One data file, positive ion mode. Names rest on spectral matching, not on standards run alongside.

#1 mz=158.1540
158.1539:100[precursor] 88.0762:26[C4H10NO+ (C5H10 lost)] 102.0917:24[C5H12NO+ (C4H8 lost)] 57.0706:12[C4H9+] 74.0607:8[C3H8NO+ (C6H12 lost)] 71.0862:4[C5H11+ (C4H9NO lost)] 55.9351:3 116.1072:3[C6H14NO+ (C3H6 lost)] 125.0028:2 128.9508:2 146.9615:2 71.0497:1[C4H7O+ (C5H13N lost)] 153.9559:1 69.0705:1[C5H9+ (C4H11NO lost)] 100.0760:1 81.0705:1 106.9923:1 97.0080:1 135.9454:1 72.0814:1
Identity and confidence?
Likely formula C9H19NO ([M+H]+, ion C9H20NO+). Estimated probability 0.99. Retention 7.2 min.
Structure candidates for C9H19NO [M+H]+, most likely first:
0.32 Nonanamide, CCCCCCCCC(N)=O
0.68 other

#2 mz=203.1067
161.0962:100[C11H13O+ (C2H2O lost)] 203.1069:67[precursor] 97.1017:29 77.0062:29 69.0706:28[C5H9+] 83.0862:20[C6H11+] 55.0550:19[C4H7+] 119.0859:13[C9H11+ (C4H4O2 lost)] 157.1012:12[C12H13+ (CH2O2 lost)] 62.9906:12 71.0862:11[C5H11+] 91.0216:11 57.0706:10[C4H9+] 105.0371:10 143.0856:8[C11H11+ (C2H4O2 lost)] 185.0960:7[C13H13O+ (H2O lost)] 175.1116:6[C12H15O+ (CO lost)] 85.1016:5 185.1324:5 95.0858:5[C7H11+] 81.0702:5[C6H9+] 119.0521:5 159.1171:4[C12H15+ (CO2 lost)] 161.1326:4 133.1011:4[C10H13+ (C3H2O2 lost)] 105.0701:4[C8H9+ (C5H6O2 lost)] 73.0112:4 147.0809:4
Annotation?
Ion formula C13H15O2+; adduct and structure open. Estimated probability 1.00. Retention 7.3 min.

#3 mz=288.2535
88.0762:100[C4H10NO+] 227.2006:41[C14H27O2+ (C2H7NO lost)] 106.0867:24[C4H12NO2+] 70.0658:15[C4H8N+] 288.2534:10[precursor] 57.0706:4
Identity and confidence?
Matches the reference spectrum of Lauryl diethanolamide. Formula C16H33NO3, ion [M+H]+, structure C(CO)N(CCO)C(=O)CCCCCCCCCCC. Chain, branch and double-bond positions are not determined. Retention 7.3 min.

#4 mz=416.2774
74.0971:100 324.0938:32 57.0705:16[C4H9+] 243.0998:9[C8H20O6P+] 91.0577:8 359.0261:8 398.1150:8 143.0103:7[C2H8O5P+] 73.0474:5 284.0238:4 343.1878:4 98.9845:4 98.8531:3
Identity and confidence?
Ion formula C18H43NO7P+; adduct and structure open. Class: Organic phosphoric acids and derivatives. Estimated probability 0.99. Retention 7.4 min.

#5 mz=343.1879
57.0706:100[C4H9+] 98.9847:47[H4O4P+] 55.0550:42[C4H7+] 101.0965:37[C6H13O+] 74.0971:32 143.0104:30[C2H8O5P+] 83.0858:21[C6H11+] 124.9997:12[C2H6O4P+] 297.1832:11[C13H30O5P+ (CH2O2 lost)] 223.9343:11 171.1169:10[C13H15+] 255.1381:10 243.0992:10[C8H20O6P+] 343.1928:10[precursor] 271.1916:10 81.0705:9[C6H9+] 145.1004:9 119.0856:8[C9H11+] 199.0730:8[C6H16O5P+] 251.1427:8 157.1002:7 297.1467:7[C12H26O6P+ (C2H6O lost)] 209.1324:7 279.1384:7 223.1116:7 195.1161:7 308.2940:7 240.2047:6
Identity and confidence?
Likely formula C14H31O7P ([M+H]+, ion C14H32O7P+). Class: Organic phosphoric acids and derivatives. Estimated probability 0.96. Retention 7.4 min.
Structure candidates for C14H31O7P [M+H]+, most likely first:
0.24 bis(2-butoxyethyl) 2-hydroxyethyl phosphate, CCCCOCCOP(=O)(OCCO)OCCOCCCC
0.05 CCCCOCCOCCOP(=O)(O)OCCOCCCC (in silico)
0.71 other

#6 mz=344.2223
74.0971:100[C4H12N+] 185.0962:69[C13H13O+] 344.2224:29[precursor] 98.0605:22[C5H8NO+] 202.1227:16[C13H16NO+] 157.1011:12[C12H13+] 57.0705:9[C4H9+] 273.1629:7 123.0807:6[C8H11O+] 291.1742:6[C21H23O+ (2 H2O + NH3 lost)] 55.0548:6[C4H7+] 159.1161:5 95.0857:5[C7H11+] 119.0853:5[C9H11+] 326.2137:4 86.0601:3
Identity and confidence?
Tentative composition C21H30NO3+. Estimated probability 0.85. Retention 7.4 min.

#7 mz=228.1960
95.0860:100[C7H11+] 109.1015:59[C8H13+] 81.0705:46[C6H9+] 67.0549:43[C5H7+] 83.0861:40[C6H11+] 175.1481:32[C13H19+ (2 H2O + NH3 lost)] 55.0550:25[C4H7+] 97.1017:24[C7H13+] 69.0705:24[C5H9+] 133.1013:14[C10H13+ (C3H13NO2 lost)] 193.1587:12[C13H21O+ (H2O + NH3 lost)] 93.0704:10[C7H9+] 119.0858:10[C9H11+] 123.1171:8[C9H15+] 111.0807:8[C7H11O+] 85.0654:7[C5H9O+] 71.0498:7[C4H7O+] 151.1482:7[C11H19+ (C2H7NO2 lost)] 97.0652:7[C6H9O+] 147.1169:7[C11H15+ (C2H11NO2 lost)] 107.0859:7[C8H11+] 91.0546:6[C7H7+] 105.0702:5[C8H9+] 137.0963:5 79.0548:5[C6H7+] 149.1325:4 123.0806:4 57.0707:4
What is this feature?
Ion formula C13H26NO2+; adduct and structure open. Estimated probability 1.00. Retention 7.5 min.

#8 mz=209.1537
133.1013:100[C10H13+ (C3H8O2 lost)] 97.0653:60[C6H9O+] 173.1325:54[C13H17+ (2 H2O lost)] 209.1537:53[precursor] 107.0859:41[C8H11+] 81.0705:39[C6H9+] 93.0704:34[C7H9+] 125.0959:31[C8H13O+ (C5H8O lost)] 131.0857:28[C10H11+ (C3H10O2 lost)] 95.0862:27[C7H11+] 149.1330:24[C11H17+ (C2H4O2 lost)] 121.1016:24[C9H13+ (C4H8O2 lost)] 67.0550:23[C5H7+] 149.0965:22[C10H13O+ (C3H8O lost)] 79.0549:22[C6H7+] 91.0546:22[C7H7+] 191.1430:21[C13H19O+ (H2O lost)] 109.0654:21[C7H9O+] 69.0706:16[C5H9+] 83.0497:16[C5H7O+] 111.0807:14[C7H11O+ (C6H10O lost)] 145.1014:14[C11H13+ (C2H8O2 lost)] 123.0808:13[C8H11O+ (C5H10O lost)] 105.0701:13[C8H9+] 109.1016:12[C8H13+] 151.1119:11[C10H15O+ (C3H6O lost)] 135.0806:11[C9H11O+ (C4H10O lost)] 163.1479:11[C12H19+ (CH2O2 lost)]
Annotation?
Ion formula C13H21O2+; adduct and structure open. Estimated probability 1.00. Retention 7.5 min.

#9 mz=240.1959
95.0860:100[C7H11+] 240.1959:99[precursor] 194.1904:97[C13H24N+ (CH2O2 lost)] 69.0705:58[C5H9+] 121.1014:58[C9H13+] 83.0861:52[C6H11+] 81.0704:51[C6H9+] 97.1016:51[C7H13+] 177.1637:41[C13H21+ (CH5NO2 lost)] 57.0706:32[C4H9+] 67.0549:32[C5H7+] 55.0550:30[C4H7+] 109.1013:29[C8H13+] 138.1278:29[C9H16N+] 107.0859:28[C8H11+] 135.1167:26[C10H15+] 71.0861:24[C5H11+] 93.0704:23[C7H9+] 124.1127:19[C8H14N+] 152.1433:19[C10H18N+ (C4H8O2 lost)] 195.1749:17[C13H23O+ (CH3NO lost)] 111.1171:17[C8H15+] 97.0653:16[C6H9O+] 79.0549:16[C6H7+] 111.0806:15[C7H11O+] 100.0760:13[C5H10NO+] 212.2007:13[C13H26NO+ (CO lost)] 114.0915:12[C6H12NO+]
What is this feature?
Ion formula C14H26NO2+; adduct and structure open. Estimated probability 1.00. Retention 7.5 min.

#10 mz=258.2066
240.1959:100[C14H26NO2+ (H2O lost)] 194.1904:34[C13H24N+ (CH2O2 + H2O lost)] 95.0860:31[C7H11+] 177.1636:21[C13H21+ (CH7NO3 lost)] 121.1013:19[C9H13+] 69.0705:17[C5H9+] 81.0704:15[C6H9+] 97.1017:12[C7H13+] 83.0861:11[C6H11+] 107.0855:8[C8H11+] 109.1016:7[C8H13+] 138.1278:7[C9H16N+] 67.0550:6[C5H7+] 55.0550:6[C4H7+] 57.0707:6[C4H9+] 195.1743:5[C13H23O+ (CH5NO2 lost)] 97.0652:5[C6H9O+] 125.0963:5[C8H13O+] 204.1745:5[C14H22N+ (3 H2O lost)] 85.1016:4[C6H13+] 105.0033:4 100.0759:4 135.1170:4 111.0806:4 114.0912:4
Annotation?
Likely formula C14H27NO3 ([M+H]+, ion C14H28NO3+). Class: Fatty Acyls. Estimated probability 0.97. Retention 7.5 min.
Structure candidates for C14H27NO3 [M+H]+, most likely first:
0.12 14-amino-14-oxotetradecanoic acid, NC(=O)CCCCCCCCCCCCC(=O)O (in silico)
0.06 14-amino-7-oxotetradecanoic acid, NCCCCCCCC(=O)CCCCCC(=O)O
0.82 other

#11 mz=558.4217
59.0499:100[C3H7O+] 74.0971:35 117.0914:27[C6H13O2+] 217.8928:14 57.0341:7[C3H5O+] 303.3385:5 175.1317:4 57.0706:3
What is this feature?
Ion formula C27H60NO10+; adduct and structure open. Class: Organooxygen compounds. Estimated probability 0.97. Retention 7.6 min.

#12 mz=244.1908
212.1643:100[C12H22NO2+ (CH4O lost)] 149.1325:49[C11H17+ (C2H9NO3 lost)] 166.1592:30[C11H20N+ (C2H6O3 lost)] 83.0860:28[C6H11+] 93.0699:21[C7H9+] 167.1429:20[C11H19O+ (C2H7NO2 lost)] 81.0704:13[C6H9+] 95.0858:10[C7H11+] 97.0648:10[C6H9O+] 57.0703:9[C4H9+] 111.0803:9[C7H11O+] 69.0704:9[C5H9+] 121.1016:9[C9H13+] 184.1693:9[C11H22NO+ (C2H4O2 lost)] 213.1482:8[C12H21O3+ (CH5N lost)] 107.0853:7[C8H11+] 67.0548:7[C5H7+] 159.1169:7[C12H15+ (CH11NO3 lost)] 177.1269:6[C12H17O+ (CH9NO2 lost)] 71.0860:6[C5H11+] 101.0112:6 198.1348:5 71.0499:5[C4H7O+] 71.9326:5
Which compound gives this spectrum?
Likely formula C13H25NO3 ([M+H]+, ion C13H26NO3+). Class: Fatty Acyls. Estimated probability 0.97. Retention 7.6 min.

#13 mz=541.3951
59.0499:100[C3H7O+] 117.0912:16[C6H13O2+] 74.0970:8 57.0342:7[C3H5O+]
What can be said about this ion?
[M+H]+ of PPG (9) (C27H56O10); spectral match. CC(O)COC(C)COC(C)COC(C)COC(C)COC(C)COC(C)COC(C)COC(C)CO. Belongs to Organic oxygen compounds / Organooxygen compounds. Retention 7.6 min.

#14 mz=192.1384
119.0494:100[C8H7O+ (C4H11N lost)] 192.1382:67[precursor] 168.9397:17 109.9036:13 100.0760:6[C5H10NO+ (C7H8 lost)] 72.0449:5[C3H6NO+] 145.9240:4 91.0545:4 113.9641:3
Which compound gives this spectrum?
Ion formula C12H18NO+; adduct and structure open. Estimated probability 1.00. Retention 7.6 min.

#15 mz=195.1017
57.0706:100[C4H9+] 195.1003:35[precursor] 139.0389:20[C7H7O3+ (C4H8 lost)] 139.0518:11 125.0362:10 111.0443:8[C6H7O2+ (C5H8O lost)] 69.0704:6[C5H9+] 137.0362:4 153.0673:4 167.0851:4 135.1171:4 149.0960:4 121.0412:3 107.0858:3
What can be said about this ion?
Likely formula C11H14O3 ([M+H]+, ion C11H15O3+). Estimated probability 0.91. Retention 7.6 min.

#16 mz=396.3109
74.0971:100[C4H12N+] 57.0706:10[C4H9+] 303.3343:4
Identity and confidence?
Ion formula C23H42NO4+; adduct and structure open. Estimated probability 0.97. Retention 7.7 min.

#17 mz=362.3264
362.3263:100[precursor] 120.1022:31[C5H14NO2+] 74.0971:17[C4H12N+] 102.0914:13[C5H12NO+] 57.0705:10[C4H9+] 58.0659:10[C3H8N+] 71.0862:6[C5H11+] 88.0760:6[C4H10NO+] 75.0445:6[C3H7O2+] 327.1609:5 140.0164:4 275.7678:2 318.3004:2[C18H40NO3+ (C2H4O lost)] 132.1022:2[C6H14NO2+] 203.0202:2 314.7931:2
What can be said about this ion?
Ion formula C20H44NO4+; adduct and structure open. Class: Organonitrogen compounds. Estimated probability 1.00. Retention 7.7 min.

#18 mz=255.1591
195.1380:100[C12H19O2+ (C2H4O2 lost)] 109.1015:25[C8H13+] 139.0754:19[C8H11O2+] 57.0706:19[C4H9+] 151.1482:17[C11H19+] 149.1326:17[C11H17+] 167.1431:12[C11H19O+ (C3H4O3 lost)] 137.0961:10[C9H13O+] 255.1578:7[precursor] 95.0860:7[C7H11+] 125.0962:7[C8H13O+] 135.0806:6[C9H11O+] 191.1430:6[C13H19O+ (CH2O2 + H2O lost)] 111.0807:5[C7H11O+] 193.1587:4[C13H21O+ (CH2O3 lost)] 153.0910:4[C9H13O2+] 107.0860:4 83.0861:4 123.1171:4 175.1480:3
Which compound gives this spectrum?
Likely formula C14H22O4 ([M+H]+, ion C14H23O4+). Estimated probability 0.91. Retention 7.7 min.

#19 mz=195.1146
195.1155:100[precursor] 57.0706:19[C4H9+] 125.0366:14[C3H10O3P+ (C5H10 lost)] 139.0518:13[C4H12O3P+ (C4H8 lost)] 109.1018:10[C8H13+ (H7O3P lost)] 69.0706:10[C5H9+] 153.0682:7[C5H14O3P+ (C3H6 lost)] 111.0806:6 167.0850:6 149.1322:6 167.1429:5 95.0857:5[C7H11+] 93.0699:5[C7H9+] 121.0410:5 135.1170:5 153.0906:4 121.1010:4 55.0184:4 137.0360:4[C4H10O3P+ (C4H10 lost)] 135.0803:4 125.0956:4 107.0856:4[C8H11+ (H9O3P lost)] 139.0751:4 149.0959:3 55.0549:3[C4H7+] 177.0894:3 165.0695:3 71.0861:3[C5H11+]
Identity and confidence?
Likely formula C8H19O3P ([M+H]+, ion C8H20O3P+). Class: Organic phosphonic acids and derivatives. Estimated probability 0.94. Retention 7.8 min.
Structure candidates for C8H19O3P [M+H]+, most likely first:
0.26 Octylphosphonic acid, CCCCCCCCP(=O)(O)O
0.74 other

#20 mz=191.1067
145.1013:100[C11H13+ (CH2O2 lost)] 131.0857:68[C10H11+ (C2H4O2 lost)] 173.0962:38[C12H13O+ (H2O lost)] 167.9770:23 191.1068:19[precursor] 139.9823:18 105.0704:17[C8H9+ (C4H6O2 lost)] 117.0703:16[C9H9+ (C3H6O2 lost)] 109.0651:12[C7H9O+ (C5H6O lost)] 149.0965:11[C10H13O+ (C2H2O lost)] 116.9665:10 99.0444:6[C5H7O2+ (C7H8 lost)] 91.0546:5[C7H7+] 107.0857:5[C8H11+ (C4H4O2 lost)] 135.0802:4 144.9616:4 133.1012:4 93.0703:3 121.1012:3 57.0340:3
Annotation?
Ion formula C12H15O2+; adduct and structure open. Estimated probability 1.00. Retention 7.8 min.

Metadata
Source given for the study: environmental samples
MS platform: Q Exactive
Preparation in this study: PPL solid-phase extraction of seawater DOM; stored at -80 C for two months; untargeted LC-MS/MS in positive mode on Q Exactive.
Setting: shipboard incubation experiment
Method: LC-MS/MS positive mode, Q Exactive
Material: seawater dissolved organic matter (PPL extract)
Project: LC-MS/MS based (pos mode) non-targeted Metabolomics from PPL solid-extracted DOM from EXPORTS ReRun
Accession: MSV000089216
